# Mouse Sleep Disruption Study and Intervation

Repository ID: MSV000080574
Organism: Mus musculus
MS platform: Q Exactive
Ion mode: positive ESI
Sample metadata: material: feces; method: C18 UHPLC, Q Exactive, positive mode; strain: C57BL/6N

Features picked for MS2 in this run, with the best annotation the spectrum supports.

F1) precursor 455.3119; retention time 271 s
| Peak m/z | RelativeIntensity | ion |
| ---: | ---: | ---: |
| 81.0700 | 30 | C6H9+ |
| 95.0855 | 46 | C7H11+ |
| 107.0855 | 29 | C8H11+ |
| 109.1012 | 35 | C8H13+ |
| 119.0856 | 35 | C9H11+ |
| 121.1011 | 47 | C9H13+ |
| 140.0681 | 72 |  |
| 147.1167 | 26 | C11H15+ |
| 149.1326 | 34 | C11H17+ |
| 160.1331 | 29 |  |
| 161.1324 | 28 | C12H17+ |
| 173.1324 | 31 | C13H17+ |
| 177.1637 | 45 | C13H21+ |
| 189.1636 | 37 | C14H21+ |
| 203.1794 | 27 | C15H23+ |
| 413.2660 | 100 | C26H37O4+ loss of C3H6 |
| 414.2662 | 35 |  |
| 455.3133 | 26 | C29H43O4+ (precursor) |
Annotation?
The ion is C29H43O4+. (p = 0.97)

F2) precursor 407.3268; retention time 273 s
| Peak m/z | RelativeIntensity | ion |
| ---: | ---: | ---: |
| 67.0546 | 7 | C5H7+ |
| 72.0810 | 22 | C4H10N+ |
| 81.0700 | 11 | C6H9+ |
| 93.0698 | 7 | C7H9+ |
| 95.0855 | 11 | C7H11+ |
| 96.0444 | 9 | C5H6NO+ |
| 109.1013 | 7 | C8H13+ |
| 114.0913 | 100 | C6H12NO+ |
| 115.0864 | 13 | C5H11N2O+ |
| 119.0856 | 7 | C9H11+ |
| 121.1011 | 8 | C9H13+ |
| 131.1178 | 64 | C6H15N2O+ |
| 157.0972 | 12 | C7H13N2O2+ |
| 259.2054 | 22 | C18H27O+ |
| 348.2897 | 12 | C22H38NO2+ loss of C2H5NO |
| 355.2634 | 10 |  |
| 373.2741 | 11 |  |
| 407.3322 | 21 |  |
Identity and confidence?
The ion is C24H43N2O3+. (p = 0.92)

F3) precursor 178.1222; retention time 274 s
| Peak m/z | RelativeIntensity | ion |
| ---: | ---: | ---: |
| 58.0656 | 20 | C3H8N+ |
| 59.0734 | 2 |  |
| 88.0215 | 1 |  |
| 91.0542 | 12 | C7H7+ loss of C4H9NO |
| 93.0699 | 1 |  |
| 95.0855 | 3 | C7H11+ loss of C4H5NO |
| 107.0855 | 2 |  |
| 119.0491 | 49 | C8H7O+ loss of C3H9N |
| 120.0525 | 4 |  |
| 121.1011 | 3 | C9H13+ loss of C2H3NO |
| 145.0283 | 1 |  |
| 178.1225 | 100 | C11H16NO+ (precursor) |
What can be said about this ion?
The ion is C11H16NO+. Likely class: Benzene and substituted derivatives. (p = 1.00).
Possible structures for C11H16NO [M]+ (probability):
  (3-formylphenyl)methyl-trimethylazanium, C[N+](C)(C)Cc1cccc(C=O)c1, p=0.34
  (2-formylphenyl)methyl-trimethylazanium, C[N+](C)(C)Cc1ccccc1C=O, p=0.27
  trimethyl(phenacyl)azanium, C[N+](C)(C)CC(=O)c1ccccc1, p=0.16
  (4-formylphenyl)methyl-trimethylazanium, C[N+](C)(C)Cc1ccc(C=O)cc1, p=0.04
  not listed, p=0.19
